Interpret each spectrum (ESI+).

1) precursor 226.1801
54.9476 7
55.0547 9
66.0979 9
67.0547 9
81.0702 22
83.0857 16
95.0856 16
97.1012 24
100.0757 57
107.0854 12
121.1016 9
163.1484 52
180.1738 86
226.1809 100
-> Ion formula C13H24NO2+; adduct and structure open. (p = 1.00). Elutes at 2.2 min.
Peaks: m/z 226.1809 C13H24NO2+ precursor; m/z 180.1738 C12H22N+ (CH2O2 lost); m/z 163.1484 C12H19+ (CH5NO2 lost); m/z 121.1016 C9H13+; m/z 107.0854 C8H11+; m/z 100.0757 C5H10NO+; m/z 97.1012 C7H13+; m/z 95.0856 C7H11+; m/z 83.0857 C6H11+; m/z 81.0702 C6H9+; m/z 67.0547 C5H7+; m/z 55.0547 C4H7+

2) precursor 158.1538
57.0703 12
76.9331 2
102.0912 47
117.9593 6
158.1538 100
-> C9H20NO+; most likely C9H19NO as [M+H]+. No structure assigned. (p = 0.97). Elutes at 2.3 min.
Peaks: m/z 158.1538 C9H20NO+ precursor; m/z 102.0912 C5H12NO+ (C4H8 lost); m/z 57.0703 C4H9+

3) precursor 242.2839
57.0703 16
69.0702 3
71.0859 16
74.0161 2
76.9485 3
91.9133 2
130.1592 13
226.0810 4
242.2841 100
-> Ion formula C16H36N+; adduct and structure open. (p = 1.00). Elutes at 2.4 min.
Peaks: m/z 242.2841 C16H36N+ precursor; m/z 130.1592 C8H20N+; m/z 71.0859 C5H11+; m/z 69.0702 C5H9+; m/z 57.0703 C4H9+

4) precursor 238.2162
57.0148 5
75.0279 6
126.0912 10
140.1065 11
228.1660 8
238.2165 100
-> Ion formula C15H28NO+; adduct and structure open. (p = 0.92). Elutes at 2.4 min.
Peaks: m/z 238.2165 C15H28NO+ precursor; m/z 140.1065 C8H14NO+ (C7H14 lost); m/z 126.0912 C7H12NO+

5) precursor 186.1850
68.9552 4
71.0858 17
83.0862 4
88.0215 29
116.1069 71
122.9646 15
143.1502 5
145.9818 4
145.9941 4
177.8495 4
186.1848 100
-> C11H24NO+; most likely C11H23NO as [M+H]+. No structure assigned. (p = 0.96). Elutes at 2.4 min.
Peaks: m/z 186.1848 C11H24NO+ precursor; m/z 116.1069 C6H14NO+ (C5H10 lost); m/z 83.0862 C6H11+; m/z 71.0858 C5H11+
Candidates for C11H23NO [M+H]+, with the chance of each: 0.12 CCC(C)CNC(=O)C(C)C(C)C (in silico); 0.08 N-[(2S)-2-methylbutyl]hexanamide, CCCCCC(=O)NCC(C)CC; 0.08 3-methyl-N-(2-methylbutyl)pentanamide, CCC(C)CNC(=O)CC(C)CC; 0.07 N-pentylhexanamide, CCCCCNC(=O)CCCCC; 0.65 other

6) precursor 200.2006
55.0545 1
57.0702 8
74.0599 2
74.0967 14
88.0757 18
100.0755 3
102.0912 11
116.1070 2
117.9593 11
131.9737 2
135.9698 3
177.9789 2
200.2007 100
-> C12H26NO+; most likely C12H25NO as [M+H]+. No structure assigned. (p = 1.00). Elutes at 2.5 min.
Peaks: m/z 200.2007 C12H26NO+ precursor; m/z 116.1070 C6H14NO+ (C6H12 lost); m/z 102.0912 C5H12NO+ (C7H14 lost); m/z 100.0755 C5H10NO+; m/z 88.0757 C4H10NO+; m/z 74.0967 C4H12N+; m/z 74.0599 C3H8NO+; m/z 57.0702 C4H9+; m/z 55.0545 C4H7+
Candidates for C12H25NO [M+H]+, with the chance of each: 0.09 N,N-diethyloctanamide, CCCCCCCC(=O)N(CC)CC; 0.07 Dodecanamide, CCCCCCCCCCCC(N)=O; 0.84 other

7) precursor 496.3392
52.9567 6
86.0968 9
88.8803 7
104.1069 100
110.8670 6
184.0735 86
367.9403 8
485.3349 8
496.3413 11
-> Lipid: LPC 16:0 (C24H50NO7P, [M+H]+). The spectrum gives chain length, not branching or attachment site. Elutes at 2.5 min.
Peaks: m/z 496.3413 C24H51NO7P+ precursor; m/z 184.0735 C5H15NO4P+; m/z 104.1069 C5H14NO+; m/z 86.0968 C5H12N+

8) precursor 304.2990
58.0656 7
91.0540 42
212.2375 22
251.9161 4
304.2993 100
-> [M]+ of C21H38N: Benzododecinium, CCCCCCCCCCCC[N+](C)(C)Cc1ccccc1, or an isomer much like it. (p = 0.96). Elutes at 2.5 min.
Peaks: m/z 304.2993 C21H38N+ precursor; m/z 212.2375 C14H30N+ (C7H8 lost); m/z 91.0540 C7H7+; m/z 58.0656 C3H8N+
Candidates for C21H38N [M]+, with the chance of each: 0.48 Benzododecinium, CCCCCCCCCCCC[N+](C)(C)Cc1ccccc1; 0.52 other

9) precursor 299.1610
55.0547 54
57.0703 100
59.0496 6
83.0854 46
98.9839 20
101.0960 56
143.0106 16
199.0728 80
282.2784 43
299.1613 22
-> [M+H]+, C12H27O6P, CCCCOCCOP(=O)(O)OCCOCCCC, Bis(2-butoxyethyl) hydrogen phosphate [level 2] Isomers are not excluded. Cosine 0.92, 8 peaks. Elutes at 2.6 min.
Peaks: m/z 299.1613 C12H28O6P+ precursor; m/z 199.0728 C6H16O5P+ (piece *OP(=O)(O)OCCOCCCC); m/z 143.0106 C2H8O5P+; m/z 101.0960 C6H13O+ (piece *CCOCCCC); m/z 98.9839 H4O4P+; m/z 83.0854 C6H11+; m/z 59.0496 C3H7O+; m/z 57.0703 C4H9+ (piece *CCCC); m/z 55.0547 C4H7+

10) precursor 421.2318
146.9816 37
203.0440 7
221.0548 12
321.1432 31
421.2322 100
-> C18H39NaO7P+; most likely C18H39O7P as [M+Na]+. No structure assigned. (p = 1.00). Elutes at 2.6 min.
Peaks: m/z 421.2322 C18H39NaO7P+ precursor; m/z 321.1432 C12H27NaO6P+; m/z 221.0548 C6H15NaO5P+; m/z 203.0440 C6H13NaO4P+; m/z 146.9816 C2H5NaO4P+

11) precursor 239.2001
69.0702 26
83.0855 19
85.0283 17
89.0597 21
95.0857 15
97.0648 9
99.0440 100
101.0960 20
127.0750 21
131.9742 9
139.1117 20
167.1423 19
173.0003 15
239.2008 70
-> Ion formula C15H27O2+; adduct and structure open. (p = 1.00). Elutes at 2.6 min.
Peaks: m/z 239.2008 C15H27O2+ precursor; m/z 167.1423 C11H19O+ (C4H8O lost); m/z 139.1117 C9H15O+; m/z 127.0750 C7H11O2+; m/z 101.0960 C6H13O+; m/z 99.0440 C5H7O2+; m/z 97.0648 C6H9O+; m/z 95.0857 C7H11+; m/z 85.0283 C4H5O2+; m/z 83.0855 C6H11+; m/z 69.0702 C5H9+

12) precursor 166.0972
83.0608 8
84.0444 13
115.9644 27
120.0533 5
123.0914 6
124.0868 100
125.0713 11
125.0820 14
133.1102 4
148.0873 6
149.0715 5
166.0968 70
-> Ion formula C8H12N3O+; adduct and structure open. (p = 0.99). Elutes at 5.7 min.
Peaks: m/z 166.0968 C8H12N3O+ precursor; m/z 149.0715 C8H9N2O+ (NH3 lost); m/z 148.0873 C8H10N3+ (H2O lost); m/z 125.0713 C6H9N2O+ (C2H3N lost); m/z 124.0868 C6H10N3+ (C2H2O lost); m/z 123.0914 C7H11N2+ (HNCO lost); m/z 84.0444 C4H6NO+ (C4H6N2 lost); m/z 83.0608 C4H7N2+ (C4H5NO lost)

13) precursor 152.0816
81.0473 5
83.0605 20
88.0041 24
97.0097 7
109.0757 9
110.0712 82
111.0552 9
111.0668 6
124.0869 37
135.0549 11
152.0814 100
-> Ion formula C7H10N3O+; adduct and structure open. (p = 1.00). Elutes at 5.7 min.
Peaks: m/z 152.0814 C7H10N3O+ precursor; m/z 135.0549 C7H7N2O+ (NH3 lost); m/z 124.0869 C6H10N3+ (CO lost); m/z 111.0552 C5H7N2O+ (C2H3N lost); m/z 110.0712 C5H8N3+ (C2H2O lost); m/z 109.0757 C6H9N2+ (HNCO lost); m/z 83.0605 C4H7N2+ (C3H3NO lost)

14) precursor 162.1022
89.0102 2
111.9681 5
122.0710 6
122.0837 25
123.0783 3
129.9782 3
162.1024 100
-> Ion formula C9H12N3+; adduct and structure open. (p = 0.99). Elutes at 5.7 min.
Peaks: m/z 162.1024 C9H12N3+ precursor; m/z 123.0783 C6H9N3+•; m/z 122.0837 C7H10N2+•; m/z 122.0710 C6H8N3+ (C3H4 lost)

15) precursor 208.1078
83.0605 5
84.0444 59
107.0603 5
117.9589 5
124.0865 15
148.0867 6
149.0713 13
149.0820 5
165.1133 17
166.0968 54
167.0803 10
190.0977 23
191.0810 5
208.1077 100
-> C10H14N3O2+; most likely C10H13N3O2 as [M+H]+. No structure assigned. (p = 0.85). Elutes at 5.8 min.
Peaks: m/z 208.1077 C10H14N3O2+ precursor; m/z 191.0810 C10H11N2O2+ (NH3 lost); m/z 190.0977 C10H12N3O+ (H2O lost); m/z 166.0968 C8H12N3O+ (C2H2O lost); m/z 149.0713 C8H9N2O+ (C2H5NO lost); m/z 148.0867 C8H10N3+ (C2H4O2 lost); m/z 124.0865 C6H10N3+ (C4H4O2 lost); m/z 107.0603 C6H7N2+; m/z 84.0444 C4H6NO+; m/z 83.0605 C4H7N2+
Candidates for C10H13N3O2 [M+H]+, with the chance of each: 0.15 N-(3-acetamido-5-aminophenyl)acetamide, CC(=O)Nc1cc(N)cc(NC(C)=O)c1; 0.07 N-(4-acetamido-3-aminophenyl)acetamide, CC(=O)Nc1ccc(NC(C)=O)c(N)c1; 0.04 N-(5-acetyl-2,6-dimethylpyrimidin-4-yl)acetamide, CC(=O)Nc1nc(C)nc(C)c1C(C)=O; 0.03 N-(3-acetamido-4-aminophenyl)acetamide, CC(=O)Nc1ccc(N)c(NC(C)=O)c1; 0.71 other

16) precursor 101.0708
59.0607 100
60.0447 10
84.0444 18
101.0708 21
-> C4H9N2O+; most likely C4H8N2O as [M+H]+. No structure assigned. Likely class: Carboxylic acids and derivatives. (p = 0.81). Elutes at 5.8 min.
Peaks: m/z 101.0708 C4H9N2O+ precursor; m/z 84.0444 C4H6NO+ (NH3 lost); m/z 60.0447 C2H6NO+ (C2H3N lost); m/z 59.0607 C2H7N2+ (C2H2O lost)
Candidates for C4H8N2O [M+H]+, with the chance of each: 0.10 N-(1-aminoethylidene)acetamide, CC(=O)N=C(C)N; 0.05 N-(methyliminomethyl)acetamide, CN=CNC(C)=O; 0.85 other

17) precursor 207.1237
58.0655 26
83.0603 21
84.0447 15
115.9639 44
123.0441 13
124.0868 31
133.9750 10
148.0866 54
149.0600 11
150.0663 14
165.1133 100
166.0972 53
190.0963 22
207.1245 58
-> Ion formula C10H15N4O+; adduct and structure open. (p = 0.95). Elutes at 5.8 min.
Peaks: m/z 207.1245 C10H15N4O+ precursor; m/z 166.0972 C8H12N3O+ (C2H3N lost); m/z 165.1133 C8H13N4+ (C2H2O lost); m/z 150.0663 C7H8N3O+ (C3H7N lost); m/z 148.0866 C8H10N3+ (C2H5NO lost); m/z 124.0868 C6H10N3+ (C4H5NO lost); m/z 84.0447 C4H6NO+; m/z 83.0603 C4H7N2+; m/z 58.0655 C3H8N+

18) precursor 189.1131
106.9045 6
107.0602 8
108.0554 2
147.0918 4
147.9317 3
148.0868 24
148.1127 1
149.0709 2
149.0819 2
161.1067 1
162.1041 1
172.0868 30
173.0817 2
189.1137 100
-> Ion formula C10H13N4+; adduct and structure open. (p = 1.00). Elutes at 5.8 min.
Peaks: m/z 189.1137 C10H13N4+ precursor; m/z 173.0817 C9H9N4+ (CH4 lost); m/z 172.0868 C10H10N3+ (NH3 lost); m/z 149.0819 C7H9N4+ (C3H4 lost); m/z 148.0868 C8H10N3+ (C2H3N lost); m/z 147.0918 C9H11N2+ (CH2N2 lost); m/z 108.0554 C5H6N3+ (C5H7N lost); m/z 107.0602 C6H7N2+ (C4H6N2 lost)

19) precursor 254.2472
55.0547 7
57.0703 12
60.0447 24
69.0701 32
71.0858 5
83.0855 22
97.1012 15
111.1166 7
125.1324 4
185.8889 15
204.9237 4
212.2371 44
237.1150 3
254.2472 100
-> Ion formula C16H32NO+; adduct and structure open. (p = 1.00). Elutes at 5.8 min.
Peaks: m/z 254.2472 C16H32NO+ precursor; m/z 212.2371 C14H30N+ (C2H2O lost); m/z 125.1324 C9H17+; m/z 111.1166 C8H15+; m/z 97.1012 C7H13+; m/z 83.0855 C6H11+; m/z 71.0858 C5H11+; m/z 69.0701 C5H9+; m/z 60.0447 C2H6NO+; m/z 57.0703 C4H9+; m/z 55.0547 C4H7+

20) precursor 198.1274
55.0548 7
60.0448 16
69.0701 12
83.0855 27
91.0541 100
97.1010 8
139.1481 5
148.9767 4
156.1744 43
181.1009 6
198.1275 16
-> Ion formula C14H16N+; adduct and structure open. (p = 1.00). Elutes at 5.8 min.
Peaks: m/z 198.1275 C14H16N+ precursor; m/z 181.1009 C14H13+ (NH3 lost); m/z 91.0541 C7H7+; m/z 83.0855 C6H11+; m/z 69.0701 C5H9+; m/z 55.0548 C4H7+

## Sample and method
Mass spectrometer: Q Exactive
This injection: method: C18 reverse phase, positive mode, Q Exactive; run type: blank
Dataset: ONR Primary - Stool
